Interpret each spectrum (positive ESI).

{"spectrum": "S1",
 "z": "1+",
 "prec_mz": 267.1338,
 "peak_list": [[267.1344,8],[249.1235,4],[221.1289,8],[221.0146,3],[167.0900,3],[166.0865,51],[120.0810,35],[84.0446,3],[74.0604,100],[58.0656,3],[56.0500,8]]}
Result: Level 2: H-Thr-Phe-OH | C13H18N2O4 | [M+H]+ | CC(O)C(N)C(=O)NC(Cc1ccccc1)C(=O)O. Compound class: Organic acids and derivatives > Carboxylic acids and derivatives. Retention time: 0.9 min.
Peaks:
  56.0500: C3H6N+
  58.0656: C3H8N+
  74.0604: C3H8NO+ (C10H11NO3 lost)
  84.0446: C4H6NO+ (C9H13NO3 lost)
  120.0810: C8H10N+ phenylalanine immonium
  166.0865: C9H12NO2+ from *NC(Cc1ccccc1)C(=O)O
  221.1289: C12H17N2O2+ (CH2O2 lost)
  249.1235: C13H17N2O3+ (H2O lost)
  267.1344: precursor

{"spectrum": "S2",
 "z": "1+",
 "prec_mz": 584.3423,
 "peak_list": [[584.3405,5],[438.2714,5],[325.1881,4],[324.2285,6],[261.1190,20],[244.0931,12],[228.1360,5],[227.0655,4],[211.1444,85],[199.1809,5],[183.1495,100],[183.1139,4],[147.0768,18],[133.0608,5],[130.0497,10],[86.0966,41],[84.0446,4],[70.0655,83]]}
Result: Ion C26H46N7O8+, likely [M+H]+ of C26H45N7O8; structure open. Class: Polypeptides. (p = 0.97). Retention time: 2.3 min.
Peaks:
  70.0655: C4H8N+
  84.0446: C4H6NO+
  86.0966: C5H12N+
  130.0497: C5H8NO3+
  133.0608: C4H9N2O3+
  147.0768: C5H11N2O3+
  183.1495: C10H19N2O+
  199.1809: C11H23N2O+
  211.1444: C11H19N2O2+
  244.0931: C9H14N3O5+
  261.1190: C9H17N4O5+
  324.2285: C17H30N3O3+
  438.2714: C21H36N5O5+ (C5H10N2O3 lost)
  584.3405: precursor

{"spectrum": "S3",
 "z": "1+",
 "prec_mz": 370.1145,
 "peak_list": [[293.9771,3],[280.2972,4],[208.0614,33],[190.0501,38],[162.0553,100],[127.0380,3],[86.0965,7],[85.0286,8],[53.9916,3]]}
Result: Ion C16H20NO9+, likely [M+H]+ of C16H19NO9; structure open. (p = 0.98). Retention time: 1.3 min.
Peaks:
  85.0286: C4H5O2+
  86.0965: C5H12N+
  162.0553: C9H8NO2+
  190.0501: C10H8NO3+ (C6H12O6 lost)
  208.0614: C10H10NO4+ (C6H10O5 lost)
Chance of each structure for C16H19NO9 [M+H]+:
  7-hydroxy-2-oxindole-3-acetic acid beta-glucoside, O=C(O)CC1C(=O)Nc2c(OC3OC(CO)C(O)C(O)C3O)cccc21 (0.15)
  something else (0.85)

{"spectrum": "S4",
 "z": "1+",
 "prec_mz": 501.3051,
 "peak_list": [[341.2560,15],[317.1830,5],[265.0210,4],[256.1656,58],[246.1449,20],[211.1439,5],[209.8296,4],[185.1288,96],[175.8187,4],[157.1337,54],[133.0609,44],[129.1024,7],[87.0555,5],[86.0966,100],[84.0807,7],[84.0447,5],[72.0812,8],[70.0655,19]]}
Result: Ion C22H41N6O7+, likely [M+H]+ of C22H40N6O7; structure open. Class: Carboxylic acids and derivatives. (p = 0.98). Retention time: 2.2 min.
Peaks:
  70.0655: C4H8N+
  72.0812: C4H10N+
  84.0447: C4H6NO+
  84.0807: C5H10N+
  86.0966: C5H12N+
  87.0555: C3H7N2O+
  129.1024: C6H13N2O+
  133.0609: C4H9N2O3+
  157.1337: C8H17N2O+
  185.1288: C9H17N2O2+
  211.1439: C11H19N2O2+
  246.1449: C10H20N3O4+
  256.1656: C12H22N3O3+
  317.1830: C13H25N4O5+ (C9H16N2O2 lost)
  341.2560: C17H33N4O3+ (C5H8N2O4 lost)

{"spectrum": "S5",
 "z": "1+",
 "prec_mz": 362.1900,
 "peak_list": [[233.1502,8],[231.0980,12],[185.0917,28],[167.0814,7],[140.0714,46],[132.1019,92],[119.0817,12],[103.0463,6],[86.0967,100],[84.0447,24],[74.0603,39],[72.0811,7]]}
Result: Ion C15H28N3O7+, likely [M+H]+ of C15H27N3O7; structure open. (p = 0.94). Retention time: 1.0 min.
Peaks:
  72.0811: C4H10N+
  74.0603: C3H8NO+
  84.0447: C4H6NO+
  86.0967: C5H12N+
  119.0817: C4H11N2O2+
  132.1019: C6H14NO2+
  140.0714: C7H10NO2+
  167.0814: C8H11N2O2+ (C7H17NO5 lost)
  185.0917: C8H13N2O3+ (C7H15NO4 lost)
  231.0980: C9H15N2O5+ (C6H13NO2 lost)
  233.1502: C10H21N2O4+ (C5H7NO3 lost)
Chance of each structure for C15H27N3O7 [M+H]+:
  Glu-Thr-Leu, CC(C)CC(NC(=O)C(NC(=O)C(N)CCC(=O)O)C(C)O)C(=O)O (0.07)
  Glu-Thr-Ile, CCC(C)C(NC(=O)C(NC(=O)C(N)CCC(=O)O)C(C)O)C(=O)O (0.04)
  something else (0.89)

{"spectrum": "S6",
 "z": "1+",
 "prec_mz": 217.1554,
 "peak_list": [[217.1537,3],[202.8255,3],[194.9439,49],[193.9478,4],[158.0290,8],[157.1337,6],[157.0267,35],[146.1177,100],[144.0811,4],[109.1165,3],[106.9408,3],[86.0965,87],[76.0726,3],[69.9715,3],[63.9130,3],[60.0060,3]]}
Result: Ion C10H21N2O3+, likely [M+H]+ of C10H20N2O3; structure open. Class: Carboxylic acids and derivatives. (p = 0.94). Retention time: 1.9 min.
Peaks:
  86.0965: C5H12N+ (C5H9NO3 lost)
  146.1177: C7H16NO2+ (C3H5NO lost)
  157.1337: C8H17N2O+ (C2H4O2 lost)
  217.1537: precursor

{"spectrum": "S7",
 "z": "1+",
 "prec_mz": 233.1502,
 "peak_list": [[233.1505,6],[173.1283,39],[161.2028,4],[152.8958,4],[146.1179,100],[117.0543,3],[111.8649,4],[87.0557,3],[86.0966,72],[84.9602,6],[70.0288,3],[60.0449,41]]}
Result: Ion C10H21N2O4+, likely [M+H]+ of C10H20N2O4; structure open. Class: Carboxylic acids and derivatives. (p = 0.98). Retention time: 1.7 min.
Peaks:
  60.0449: C2H6NO+ (C8H15NO3 lost)
  86.0966: C5H12N+ (C5H9NO4 lost)
  146.1179: C7H16NO2+ (C3H5NO2 lost)
  173.1283: C8H17N2O2+ (C2H4O2 lost)
  233.1505: precursor
Chance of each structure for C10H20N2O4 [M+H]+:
  CCC(C)C(NC(=O)C(N)CO)C(=O)OC (in silico) (0.12)
  something else (0.88)

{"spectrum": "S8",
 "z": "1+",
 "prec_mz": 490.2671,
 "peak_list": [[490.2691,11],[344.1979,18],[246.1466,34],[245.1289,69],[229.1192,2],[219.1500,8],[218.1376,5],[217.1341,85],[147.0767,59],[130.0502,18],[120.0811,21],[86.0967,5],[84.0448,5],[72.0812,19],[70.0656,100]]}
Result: Ion C24H36N5O6+, likely [M+H]+ of C24H35N5O6; structure open. Class: Polypeptides. (p = 0.99). Retention time: 2.2 min.
Peaks:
  70.0656: C4H8N+
  72.0812: C4H10N+
  84.0448: C4H6NO+
  86.0967: C5H12N+
  120.0811: C8H10N+
  130.0502: C5H8NO3+
  147.0767: C5H11N2O3+
  217.1341: C13H17N2O+
  219.1500: C13H19N2O+
  245.1289: C14H17N2O2+
  344.1979: C19H26N3O3+ (C5H10N2O3 lost)
  490.2691: precursor
Chance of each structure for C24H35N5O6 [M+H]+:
  CC(C)C(NC(=O)C(Cc1ccccc1)NC(=O)C1CCCN1)C(=O)NC(CCC(N)=O)C(=O)O (in silico) (0.23)
  something else (0.77)

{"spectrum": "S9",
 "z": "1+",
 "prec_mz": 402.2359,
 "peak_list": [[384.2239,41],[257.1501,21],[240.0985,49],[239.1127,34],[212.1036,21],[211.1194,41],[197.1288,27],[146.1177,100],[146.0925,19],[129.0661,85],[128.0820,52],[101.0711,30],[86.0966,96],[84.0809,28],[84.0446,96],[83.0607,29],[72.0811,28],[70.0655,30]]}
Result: Ion C17H32N5O6+, likely [M+H]+ of C17H31N5O6; structure open. (p = 0.99). Retention time: 2.2 min.
Peaks:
  70.0655: C4H8N+
  72.0811: C4H10N+
  83.0607: C4H7N2+
  84.0446: C4H6NO+
  84.0809: C5H10N+
  86.0966: C5H12N+
  101.0711: C4H9N2O+
  128.0820: C5H10N3O+
  129.0661: C5H9N2O2+
  146.0925: C5H12N3O2+
  146.1177: C7H16NO2+
  197.1288: C10H17N2O2+
  211.1194: C9H15N4O2+ (C8H17NO4 lost)
  212.1036: C9H14N3O3+ (C8H18N2O3 lost)
  240.0985: C10H14N3O4+ (C7H18N2O2 lost)
  257.1501: C12H21N2O4+ (C5H11N3O2 lost)
  384.2239: C17H30N5O5+ (H2O lost)
Chance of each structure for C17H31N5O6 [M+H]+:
  COC(=O)C(CC(C)C)NC(=O)C(CCC(N)=O)NC(=O)C(N)CCC(N)=O (in silico) (0.13)
  CCC(C)C(NC(=O)C(CCC(N)=O)NC(=O)C(N)CCC(N)=O)C(=O)OC (in silico) (0.03)
  something else (0.84)

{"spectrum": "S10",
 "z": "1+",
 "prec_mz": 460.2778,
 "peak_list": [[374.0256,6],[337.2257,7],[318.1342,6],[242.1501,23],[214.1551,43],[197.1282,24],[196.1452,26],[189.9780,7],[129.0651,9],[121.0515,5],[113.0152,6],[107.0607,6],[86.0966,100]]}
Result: Ion C20H38N5O7+, likely [M+H]+ of C20H37N5O7; structure open. (p = 0.96). Retention time: 1.7 min.
Peaks:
  86.0966: C5H12N+
  107.0607: C6H7N2+
  121.0515: C5H5N4+
  196.1452: C10H18N3O+
  197.1282: C10H17N2O2+
  214.1551: C10H20N3O2+
  242.1501: C11H20N3O3+

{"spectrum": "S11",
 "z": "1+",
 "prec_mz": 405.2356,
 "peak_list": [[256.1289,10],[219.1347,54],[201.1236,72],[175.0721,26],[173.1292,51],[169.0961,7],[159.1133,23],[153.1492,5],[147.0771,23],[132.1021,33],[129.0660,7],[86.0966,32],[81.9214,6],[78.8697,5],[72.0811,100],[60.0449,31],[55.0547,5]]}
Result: Ion C17H33N4O7+, likely [M+H]+ of C17H32N4O7; structure open. Class: Polypeptides. (p = 0.99). Retention time: 1.2 min.
Peaks:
  55.0547: C4H7+
  60.0449: C2H6NO+
  72.0811: C4H10N+
  86.0966: C5H12N+
  129.0660: C5H9N2O2+
  132.1021: C6H14NO2+
  147.0771: C5H11N2O3+
  159.1133: C7H15N2O2+
  173.1292: C8H17N2O2+
  175.0721: C6H11N2O4+
  201.1236: C9H17N2O3+
  219.1347: C9H19N2O4+ (C8H14N2O3 lost)
  256.1289: C11H18N3O4+ (C6H15NO3 lost)
Chance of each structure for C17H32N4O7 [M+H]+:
  CC(C)CC(NC(=O)C(CO)NC(=O)C(CO)NC(=O)C(N)C(C)C)C(=O)O (in silico) (0.11)
  CCC(C)C(NC(=O)C(CO)NC(=O)C(CO)NC(=O)C(N)C(C)C)C(=O)O (in silico) (0.07)
  something else (0.82)

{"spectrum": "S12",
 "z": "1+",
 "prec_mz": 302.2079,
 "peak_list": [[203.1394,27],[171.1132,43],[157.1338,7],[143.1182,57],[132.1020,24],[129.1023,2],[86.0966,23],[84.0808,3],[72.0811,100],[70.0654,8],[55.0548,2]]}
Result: Ion C14H28N3O4+, likely [M+H]+ of C14H27N3O4; structure open. (p = 0.98). Retention time: 2.2 min.
Peaks:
  70.0654: C4H8N+
  72.0811: C4H10N+
  86.0966: C5H12N+
  132.1020: C6H14NO2+ (C8H14N2O2 lost)
  143.1182: C7H15N2O+ (C7H13NO3 lost)
  157.1338: C8H17N2O+ (C6H11NO3 lost)
  171.1132: C8H15N2O2+ (C6H13NO2 lost)
  203.1394: C9H19N2O3+ (C5H9NO lost)
Chance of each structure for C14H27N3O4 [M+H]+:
  Ala-Val-Ile, CCC(C)C(NC(=O)C(NC(=O)C(C)N)C(C)C)C(=O)O (0.17)
  Ala-Val-Leu, CC(C)CC(NC(=O)C(NC(=O)C(C)N)C(C)C)C(=O)O (0.12)
  something else (0.71)

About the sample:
Organism or sample type: Mus musculus
MS platform: Q Exactive
Preparation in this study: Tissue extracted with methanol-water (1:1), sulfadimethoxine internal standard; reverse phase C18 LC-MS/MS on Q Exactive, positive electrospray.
Extract: methanol-water (1:1)
Method: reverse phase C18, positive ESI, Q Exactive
Material: stomach
Dataset: ABX 3D Mouse Plates 1-16
MassIVE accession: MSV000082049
